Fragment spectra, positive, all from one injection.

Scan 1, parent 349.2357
mz:67.0546 h:9 id:C5H7+
mz:95.0856 h:39 id:C7H11+
mz:109.1011 h:28 id:C8H13+
mz:119.0858 h:10 id:C9H11+
mz:121.1012 h:11 id:C9H13+
mz:123.0805 h:9 id:C8H11O+
mz:137.0963 h:29 id:C9H13O+
mz:139.1120 h:10 id:C9H15O+
mz:147.1167 h:10 id:C11H15+
mz:193.1223 h:131 id:C12H17O2+
mz:209.1159 h:22
mz:229.1588 h:10 id:C16H21O+
mz:275.2368 h:31 id:C19H31O+
mz:285.2213 h:102 id:C20H29O+
mz:286.2253 h:11
mz:287.2359 h:13 id:C20H31O+
mz:291.2319 h:38 id:C19H31O2+
mz:303.2310 h:12 id:C20H31O2+
mz:313.2159 h:99 id:C21H29O2+
mz:314.2212 h:9
mz:331.2261 h:94 id:C21H31O3+
mz:349.2356 h:999 id:C21H33O4+ (precursor)
Result: Ion C21H33O4+, likely [M+H]+ of C21H32O4; structure open. Estimated probability 0.72. Retention time: 4.6 min.

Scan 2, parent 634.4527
mz:57.0704 h:117 id:C4H9+
mz:63.9372 h:40
mz:71.0859 h:305 id:C5H11+
mz:85.1013 h:80 id:C6H13+
mz:87.0440 h:94 id:C4H7O2+
mz:89.0598 h:999 id:C4H9O2+
mz:121.0651 h:191 id:C8H9O+
mz:131.0705 h:60 id:C6H11O3+
mz:133.0860 h:552 id:C6H13O3+
mz:147.0806 h:78 id:C10H11O+
mz:149.0968 h:75 id:C10H13O+
mz:177.1126 h:124 id:C8H17O4+
mz:192.0392 h:53
mz:209.1176 h:66 id:C12H17O3+
mz:247.2051 h:199 id:C17H27O+
mz:291.2312 h:238 id:C19H31O2+
mz:315.9350 h:56
mz:447.3487 h:82
mz:554.3602 h:57
Result: Level 3: C33H60O10 | [M+NH4]+ | Nonoxynol-9 or isomer | CCCCCCCCCc1ccc(OCCOCCOCCOCCOCCOCCOCCOCCOCCO)cc1. Retention time: 4.7 min.

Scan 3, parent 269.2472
mz:55.0548 h:110 id:C4H7+
mz:57.0704 h:111 id:C4H9+
mz:69.0702 h:658 id:C5H9+
mz:81.0701 h:208 id:C6H9+
mz:83.0857 h:312 id:C6H11+
mz:85.0649 h:158 id:C5H9O+
mz:95.0854 h:315 id:C7H11+
mz:97.1014 h:198 id:C7H13+
mz:107.0855 h:181 id:C8H11+
mz:109.1012 h:999 id:C8H13+
mz:111.1169 h:188 id:C8H15+
mz:121.1013 h:160 id:C9H13+
mz:123.1168 h:696 id:C9H15+
mz:127.1118 h:218 id:C8H15O+
mz:135.1166 h:162 id:C10H15+
mz:137.1327 h:343 id:C10H17+
mz:149.1326 h:215
mz:163.1481 h:145
mz:177.1639 h:156
mz:191.1807 h:170 id:C14H23+
mz:233.2264 h:165
mz:269.2482 h:105 id:C17H33O2+ (precursor)
Result: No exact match. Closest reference: FA 16:1 ([M+H]+ 255.2319), shifted by +14.0157 (+CH2). That gives C17H32O2 ([M+H]+). Reads as one more CH2 (methylated form or homolog). The link is tentative. Retention time: 4.6 min.

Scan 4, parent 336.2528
mz:80.9480 h:45
mz:95.0855 h:61 id:C7H11+
mz:107.0856 h:106 id:C8H11+
mz:109.1012 h:207 id:C8H13+
mz:121.0650 h:47 id:C8H9O+
mz:135.0807 h:66 id:C9H11O+
mz:137.0959 h:65 id:C9H13O+
mz:137.1324 h:148 id:C10H17+
mz:149.1329 h:45 id:C11H17+
mz:165.1276 h:231 id:C11H17O+
mz:167.1433 h:68 id:C11H19O+
mz:177.1271 h:54 id:C12H17O+
mz:273.2213 h:70 id:C19H29O+
mz:301.2155 h:100 id:C20H29O2+
mz:319.2267 h:999 id:C20H31O3+
mz:320.2300 h:92
Result: Ion C20H34NO3+, likely [M+NH4]+ of C20H30O3; structure open. Estimated probability 1.00. Retention time: 4.6 min.
Chance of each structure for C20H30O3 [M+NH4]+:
- Isosteviol, CC12CCC3C(CCC4C(C)(C(=O)O)CCCC34C)(CC1=O)C2: 0.40
- CCC1(C)CC(=O)C2(C)C(C)CCC3(CCC(=O)C32)C(C)C1=O: 0.06
- something else: 0.54

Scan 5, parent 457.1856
mz:57.0704 h:100 id:C4H9+ (*CCCC)
mz:287.1276 h:49 id:C17H19O4+
mz:343.1929 h:71
mz:356.1279 h:64
mz:357.1340 h:98 id:C20H21O6+
mz:369.0969 h:135 id:C20H17O7+
mz:371.1859 h:148 id:C22H27O5+
mz:379.1549 h:102 id:C23H23O5+
mz:395.1883 h:97
mz:397.1648 h:999 id:C23H25O6+
mz:398.1672 h:92
mz:413.1952 h:118 id:C24H29O6+
mz:415.1772 h:82 id:C23H27O7+
mz:421.1648 h:945 id:C25H25O6+
mz:422.1693 h:105
mz:439.1755 h:478 id:C25H27O7+
mz:440.1809 h:72
mz:457.1857 h:508 id:C25H29O8+ (precursor)
Result: Level 2: Lobaric Acid | C25H28O8 | [M+H]+ | O1c2cc(OC)cc(C(=O)CCCC)c2C(=O)Oc2cc(O)c(C(=O)O)c(CCCCC)c21. Retention time: 4.7 min.

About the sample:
Source given for the study: environmental samples
Mass spectrometer: Q Exactive
Preparation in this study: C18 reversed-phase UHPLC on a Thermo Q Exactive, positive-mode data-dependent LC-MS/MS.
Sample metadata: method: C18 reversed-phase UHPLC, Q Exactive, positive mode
Study: EMP 500 Metabolomics
Repository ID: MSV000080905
